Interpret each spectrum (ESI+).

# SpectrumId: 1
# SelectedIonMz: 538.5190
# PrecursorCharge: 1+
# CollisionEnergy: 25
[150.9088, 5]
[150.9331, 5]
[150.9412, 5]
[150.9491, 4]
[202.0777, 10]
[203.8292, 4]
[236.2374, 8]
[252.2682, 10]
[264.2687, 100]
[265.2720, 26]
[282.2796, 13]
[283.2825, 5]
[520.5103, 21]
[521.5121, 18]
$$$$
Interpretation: Lipid: Cer 18:1;O2/16:0 (C34H67NO3, [M+H]+). Observed at 29.7 min.
Peaks: 520.5103 C34H66NO2+ (H2O lost) | 282.2796 C18H36NO+ | 264.2687 C18H34N+ | 252.2682 C17H34N+ | 236.2374 C16H30N+

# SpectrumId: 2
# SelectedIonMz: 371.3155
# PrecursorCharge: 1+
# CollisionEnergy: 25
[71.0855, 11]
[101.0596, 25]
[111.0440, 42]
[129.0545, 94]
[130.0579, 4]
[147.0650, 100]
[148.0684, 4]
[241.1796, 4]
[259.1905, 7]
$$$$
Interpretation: Neutral formula C22H42O4 ([M+H]+); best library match Di(2-ethylhexyl) adipate, SMILES CCCCC(CC)COC(=O)CCCCC(=O)OCC(CC)CCCC. Observed at 29.7 min.
Peaks: 259.1905 C14H27O4+ from *OC(=O)CCCCC(=O)OCC(CC)CCCC | 241.1796 C14H25O3+ from *C(=O)CCCCC(=O)OCC(CC)CCCC | 147.0650 C6H11O4+ | 129.0545 C6H9O3+ | 111.0440 C6H7O2+ | 101.0596 C5H9O2+ | 71.0855 C5H11+

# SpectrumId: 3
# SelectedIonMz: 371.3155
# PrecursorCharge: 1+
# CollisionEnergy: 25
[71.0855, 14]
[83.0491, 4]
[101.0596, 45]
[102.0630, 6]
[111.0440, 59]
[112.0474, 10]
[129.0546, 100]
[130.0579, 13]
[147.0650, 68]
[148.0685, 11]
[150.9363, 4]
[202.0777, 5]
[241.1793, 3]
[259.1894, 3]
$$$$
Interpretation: Level 3: C22H42O4 | [M+H]+ | Di(2-ethylhexyl) adipate or isomer | C(C)C(CCCC)COC(=O)CCCCC(=O)OCC(CC)CCCC. Observed at 29.7 min.
Peaks: 259.1894 C14H27O4+ | 241.1793 C14H25O3+ | 147.0650 C6H11O4+ | 129.0546 C6H9O3+ | 111.0440 C6H7O2+ | 101.0596 C5H9O2+ | 83.0491 C5H7O+ | 71.0855 C5H11+

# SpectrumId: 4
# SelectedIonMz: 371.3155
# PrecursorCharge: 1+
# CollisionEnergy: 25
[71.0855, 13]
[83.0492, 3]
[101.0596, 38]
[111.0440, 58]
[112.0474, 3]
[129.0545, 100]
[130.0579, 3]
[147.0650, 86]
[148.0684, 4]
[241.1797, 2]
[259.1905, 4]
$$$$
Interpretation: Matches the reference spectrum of Di(2-ethylhexyl) adipate. Formula C22H42O4, ion [M+H]+, structure CCCCC(CC)COC(=O)CCCCC(=O)OCC(CC)CCCC. Observed at 29.9 min.
Peaks: 259.1905 C14H27O4+ from *OC(=O)CCCCC(=O)OCC(CC)CCCC | 241.1797 C14H25O3+ from *C(=O)CCCCC(=O)OCC(CC)CCCC | 147.0650 C6H11O4+ | 129.0545 C6H9O3+ | 111.0440 C6H7O2+ | 101.0596 C5H9O2+ | 83.0492 C5H7O+ | 71.0855 C5H11+

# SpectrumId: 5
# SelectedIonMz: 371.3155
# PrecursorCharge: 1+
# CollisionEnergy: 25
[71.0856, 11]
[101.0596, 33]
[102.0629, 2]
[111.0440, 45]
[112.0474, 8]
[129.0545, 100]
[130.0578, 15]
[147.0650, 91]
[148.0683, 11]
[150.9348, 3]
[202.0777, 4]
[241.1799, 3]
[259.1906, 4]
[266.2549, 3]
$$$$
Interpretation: Tentative: Di(2-ethylhexyl) adipate (C22H42O4, [M+H]+), CCCCC(CC)COC(=O)CCCCC(=O)OCC(CC)CCCC, or a close isomer. Observed at 29.9 min.
Peaks: 259.1906 C14H27O4+ | 241.1799 C14H25O3+ | 147.0650 C6H11O4+ | 129.0545 C6H9O3+ | 111.0440 C6H7O2+ | 101.0596 C5H9O2+ | 71.0856 C5H11+

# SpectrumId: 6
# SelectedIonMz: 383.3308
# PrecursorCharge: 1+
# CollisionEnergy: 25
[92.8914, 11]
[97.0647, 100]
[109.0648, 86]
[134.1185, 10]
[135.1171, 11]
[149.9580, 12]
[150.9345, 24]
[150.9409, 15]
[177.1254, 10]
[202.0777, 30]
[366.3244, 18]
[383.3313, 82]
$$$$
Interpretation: Ion C27H43O+, likely [M+H]+ of C27H42O; structure open. Estimated probability 0.95. Observed at 29.9 min.
Ranked candidates for C27H42O [M+H]+: CC(C)=CCCC(C)C1CCC2C3CC=C4CC(=O)CCC4(C)C3CCC12C 0.30 | CCC(C)C=CC(C)C1CCC2C3CCC4=CC(=O)CCC4(C)C3CCC12C 0.04 | other 0.66
Peaks: 383.3313 C27H43O+ (precursor) | 135.1171 C10H15+ | 109.0648 C7H9O+ | 97.0647 C6H9O+

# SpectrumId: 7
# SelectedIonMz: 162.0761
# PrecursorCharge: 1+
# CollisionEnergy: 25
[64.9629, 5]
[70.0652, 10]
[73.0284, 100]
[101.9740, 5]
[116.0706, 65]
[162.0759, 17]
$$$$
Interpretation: Ion formula C6H12NO4+; adduct and structure open. Estimated probability 0.99. Observed at 30.0 min.
Peaks: 162.0759 C6H12NO4+ (precursor) | 116.0706 C5H10NO2+ (CH2O2 lost) | 73.0284 C3H5O2+ (C3H7NO2 lost) | 70.0652 C4H8N+ (C2H4O4 lost)

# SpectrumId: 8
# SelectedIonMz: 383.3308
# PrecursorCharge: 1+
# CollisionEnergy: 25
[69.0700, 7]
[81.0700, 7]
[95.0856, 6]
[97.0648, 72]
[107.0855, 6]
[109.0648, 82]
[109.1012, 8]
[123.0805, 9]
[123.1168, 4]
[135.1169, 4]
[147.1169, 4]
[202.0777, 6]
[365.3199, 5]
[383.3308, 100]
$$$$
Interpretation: Ion formula C27H43O+; adduct and structure open. Estimated probability 1.00. Observed at 30.0 min.
Ranked candidates for C27H42O [M+H]+: CC(C)=CCCC(C)C1CCC2C3CC=C4CC(=O)CCC4(C)C3CCC12C 0.30 | CCC(C)C=CC(C)C1CCC2C3CCC4=CC(=O)CCC4(C)C3CCC12C 0.06 | other 0.64
Peaks: 383.3308 C27H43O+ (precursor) | 365.3199 C27H41+ (H2O lost) | 147.1169 C11H15+ | 135.1169 C10H15+ | 123.1168 C9H15+ | 123.0805 C8H11O+ | 109.1012 C8H13+ | 109.0648 C7H9O+ | 107.0855 C8H11+ | 97.0648 C6H9O+ | 95.0856 C7H11+ | 81.0700 C6H9+ | 69.0700 C5H9+

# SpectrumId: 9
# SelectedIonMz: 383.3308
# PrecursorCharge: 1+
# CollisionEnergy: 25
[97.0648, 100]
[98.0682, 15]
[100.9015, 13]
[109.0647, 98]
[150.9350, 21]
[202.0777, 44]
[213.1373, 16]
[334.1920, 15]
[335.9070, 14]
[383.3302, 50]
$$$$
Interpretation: Ion C27H43O+, likely [M+H]+ of C27H42O; structure open. Likely class: Steroids and steroid derivatives. Estimated probability 0.96. Observed at 30.0 min.
Ranked candidates for C27H42O [M+H]+: CC(C)=CCCC(C)C1CCC2C3CC=C4CC(=O)CCC4(C)C3CCC12C 0.30 | CCC(C)C=CC(C)C1CCC2C3CCC4=CC(=O)CCC4(C)C3CCC12C 0.04 | other 0.66
Peaks: 383.3302 C27H43O+ (precursor) | 109.0647 C7H9O+ | 97.0648 C6H9O+

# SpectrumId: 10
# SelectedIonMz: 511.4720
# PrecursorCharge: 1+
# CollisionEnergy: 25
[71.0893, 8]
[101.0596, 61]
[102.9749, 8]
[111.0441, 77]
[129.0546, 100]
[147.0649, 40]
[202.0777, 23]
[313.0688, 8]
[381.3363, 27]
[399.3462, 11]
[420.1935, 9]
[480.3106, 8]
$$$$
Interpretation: Ion formula C32H63O4+; adduct and structure open. Likely class: Fatty Acyls. Estimated probability 1.00. Observed at 30.3 min.
Peaks: 399.3462 C24H47O4+ | 381.3363 C24H45O3+ | 147.0649 C6H11O4+ | 129.0546 C6H9O3+ | 111.0441 C6H7O2+ | 101.0596 C5H9O2+

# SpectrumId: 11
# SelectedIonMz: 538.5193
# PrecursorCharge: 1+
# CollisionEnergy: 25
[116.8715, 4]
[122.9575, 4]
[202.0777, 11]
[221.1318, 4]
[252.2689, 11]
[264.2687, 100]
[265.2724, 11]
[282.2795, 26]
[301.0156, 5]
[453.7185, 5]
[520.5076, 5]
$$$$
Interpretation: Lipid: Cer 18:1;O2/16:0 (C34H67NO3, [M+H]+). Double-bond positions are not determined. Observed at 30.4 min.
Peaks: 520.5076 C34H66NO2+ (H2O lost) | 282.2795 C18H36NO+ | 264.2687 C18H34N+ | 252.2689 C17H34N+

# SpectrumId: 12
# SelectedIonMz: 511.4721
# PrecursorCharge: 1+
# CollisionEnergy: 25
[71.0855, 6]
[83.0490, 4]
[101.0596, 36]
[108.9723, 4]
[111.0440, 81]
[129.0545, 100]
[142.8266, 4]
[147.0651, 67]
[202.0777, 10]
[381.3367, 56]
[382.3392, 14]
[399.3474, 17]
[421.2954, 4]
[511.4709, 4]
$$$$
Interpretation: Ion formula C32H63O4+; adduct and structure open. Estimated probability 1.00. Observed at 30.4 min.
Peaks: 511.4709 C32H63O4+ (precursor) | 399.3474 C24H47O4+ | 381.3367 C24H45O3+ | 147.0651 C6H11O4+ | 129.0545 C6H9O3+ | 111.0440 C6H7O2+ | 101.0596 C5H9O2+ | 83.0490 C5H7O+ | 71.0855 C5H11+

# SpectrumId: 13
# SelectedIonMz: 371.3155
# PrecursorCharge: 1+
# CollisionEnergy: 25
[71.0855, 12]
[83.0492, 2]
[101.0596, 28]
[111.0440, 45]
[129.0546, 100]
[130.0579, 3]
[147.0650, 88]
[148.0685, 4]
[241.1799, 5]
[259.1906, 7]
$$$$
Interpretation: Di(2-ethylhexyl) adipate, C22H42O4, [M+H]+, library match (level 2). SMILES CCCCC(CC)COC(=O)CCCCC(=O)OCC(CC)CCCC A positional isomer or stereoisomer could give the same spectrum. Observed at 30.5 min.
Peaks: 259.1906 C14H27O4+ from *OC(=O)CCCCC(=O)OCC(CC)CCCC | 241.1799 C14H25O3+ from *C(=O)CCCCC(=O)OCC(CC)CCCC | 147.0650 C6H11O4+ | 129.0546 C6H9O3+ | 111.0440 C6H7O2+ | 101.0596 C5H9O2+ | 71.0855 C5H11+

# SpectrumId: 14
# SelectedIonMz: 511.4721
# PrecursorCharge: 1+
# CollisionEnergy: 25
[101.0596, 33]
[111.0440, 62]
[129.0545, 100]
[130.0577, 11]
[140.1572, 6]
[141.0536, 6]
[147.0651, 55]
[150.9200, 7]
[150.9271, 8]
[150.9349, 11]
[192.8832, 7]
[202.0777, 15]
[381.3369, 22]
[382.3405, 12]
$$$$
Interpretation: Ion formula C32H63O4+; adduct and structure open. Estimated probability 1.00. Observed at 30.7 min.
Peaks: 381.3369 C24H45O3+ | 147.0651 C6H11O4+ | 141.0536 C7H9O3+ | 129.0545 C6H9O3+ | 111.0440 C6H7O2+ | 101.0596 C5H9O2+

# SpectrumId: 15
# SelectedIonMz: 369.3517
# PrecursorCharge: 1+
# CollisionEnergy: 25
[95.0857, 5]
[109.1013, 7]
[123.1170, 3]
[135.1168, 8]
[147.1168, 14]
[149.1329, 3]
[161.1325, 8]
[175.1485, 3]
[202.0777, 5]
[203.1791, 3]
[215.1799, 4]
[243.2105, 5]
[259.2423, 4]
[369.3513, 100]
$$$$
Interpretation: Ion formula C27H45+; adduct and structure open. Estimated probability 1.00. Observed at 30.8 min.
Peaks: 369.3513 C27H45+ (precursor) | 259.2423 C19H31+ | 243.2105 C18H27+ | 215.1799 C16H23+ | 203.1791 C15H23+ | 175.1485 C13H19+ | 161.1325 C12H17+ | 149.1329 C11H17+ | 147.1168 C11H15+ | 135.1168 C10H15+ | 123.1170 C9H15+ | 109.1013 C8H13+ | 95.0857 C7H11+

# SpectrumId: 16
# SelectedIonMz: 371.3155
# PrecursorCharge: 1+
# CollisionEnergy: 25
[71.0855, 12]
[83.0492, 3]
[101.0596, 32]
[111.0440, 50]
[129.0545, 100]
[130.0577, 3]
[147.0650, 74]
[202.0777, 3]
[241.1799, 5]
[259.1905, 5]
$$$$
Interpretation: Putatively Di(2-ethylhexyl) adipate (C22H42O4, [M+H]+): CCCCC(CC)COC(=O)CCCCC(=O)OCC(CC)CCCC Stereochemistry is not determined. Observed at 30.9 min.
Peaks: 259.1905 C14H27O4+ from *OC(=O)CCCCC(=O)OCC(CC)CCCC | 241.1799 C14H25O3+ from *C(=O)CCCCC(=O)OCC(CC)CCCC | 147.0650 C6H11O4+ | 129.0545 C6H9O3+ | 111.0440 C6H7O2+ | 101.0596 C5H9O2+ | 83.0492 C5H7O+ | 71.0855 C5H11+

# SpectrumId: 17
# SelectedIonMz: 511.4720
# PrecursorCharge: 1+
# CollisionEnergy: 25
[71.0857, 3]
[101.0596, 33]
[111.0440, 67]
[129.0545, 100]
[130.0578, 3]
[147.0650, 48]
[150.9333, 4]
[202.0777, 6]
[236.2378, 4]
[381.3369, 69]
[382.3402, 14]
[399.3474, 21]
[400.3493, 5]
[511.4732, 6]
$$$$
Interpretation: Ion formula C32H63O4+; adduct and structure open. Estimated probability 1.00. Observed at 30.9 min.
Peaks: 511.4732 C32H63O4+ (precursor) | 399.3474 C24H47O4+ | 381.3369 C24H45O3+ | 147.0650 C6H11O4+ | 129.0545 C6H9O3+ | 111.0440 C6H7O2+ | 101.0596 C5H9O2+

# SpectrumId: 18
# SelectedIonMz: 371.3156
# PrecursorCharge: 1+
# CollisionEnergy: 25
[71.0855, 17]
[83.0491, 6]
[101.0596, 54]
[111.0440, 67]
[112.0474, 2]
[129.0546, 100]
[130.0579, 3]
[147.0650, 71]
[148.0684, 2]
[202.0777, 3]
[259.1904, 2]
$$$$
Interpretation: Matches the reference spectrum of Di(2-ethylhexyl) adipate. Formula C22H42O4, ion [M+H]+, structure CCCCC(CC)COC(=O)CCCCC(=O)OCC(CC)CCCC. Isomers are not excluded. Observed at 31.0 min.
Peaks: 259.1904 C14H27O4+ from *OC(=O)CCCCC(=O)OCC(CC)CCCC | 147.0650 C6H11O4+ | 129.0546 C6H9O3+ | 111.0440 C6H7O2+ | 101.0596 C5H9O2+ | 83.0491 C5H7O+ | 71.0855 C5H11+

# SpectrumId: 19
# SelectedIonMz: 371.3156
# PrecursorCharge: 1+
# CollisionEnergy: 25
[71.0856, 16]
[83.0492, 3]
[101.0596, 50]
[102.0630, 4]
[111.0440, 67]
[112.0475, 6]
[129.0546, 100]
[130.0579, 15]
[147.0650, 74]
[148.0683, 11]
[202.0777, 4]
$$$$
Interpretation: [M+H]+ of C22H42O4. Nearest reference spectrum Di(2-ethylhexyl) adipate, CCCCC(CC)COC(=O)CCCCC(=O)OCC(CC)CCCC; the fit is partial, so an isomer is as likely. Observed at 31.0 min.
Peaks: 147.0650 C6H11O4+ | 129.0546 C6H9O3+ | 111.0440 C6H7O2+ | 101.0596 C5H9O2+ | 83.0492 C5H7O+ | 71.0856 C5H11+

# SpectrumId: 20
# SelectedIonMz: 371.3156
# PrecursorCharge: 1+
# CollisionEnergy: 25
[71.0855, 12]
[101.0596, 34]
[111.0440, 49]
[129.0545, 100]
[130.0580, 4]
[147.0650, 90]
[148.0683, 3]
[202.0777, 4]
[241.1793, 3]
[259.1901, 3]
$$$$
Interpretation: [M+H]+ of Di(2-ethylhexyl) adipate (C22H42O4); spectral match. CCCCC(CC)COC(=O)CCCCC(=O)OCC(CC)CCCC. Observed at 31.2 min.
Peaks: 259.1901 C14H27O4+ from *OC(=O)CCCCC(=O)OCC(CC)CCCC | 241.1793 C14H25O3+ from *C(=O)CCCCC(=O)OCC(CC)CCCC | 147.0650 C6H11O4+ | 129.0545 C6H9O3+ | 111.0440 C6H7O2+ | 101.0596 C5H9O2+ | 71.0855 C5H11+

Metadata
Source: Homo sapiens
Mass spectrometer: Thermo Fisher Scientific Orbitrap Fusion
Run details: extract: methanol; material: infant stool; clinical group: maternal vitamin D deficient (25-D <20 ng/mL); chromatography: Reversed phase; Phenomenex Luna C18 (100 mm x 1 mm, 3-micron, 100 angstrom Pore); vitamin d status: Low; sample source: Infant Stool MS Ionization
Project: Maternal Vitamin D Status Influences Neuroactive Metabolites in Breast Milk and Shapes the Infant Gut Metabolome
Repository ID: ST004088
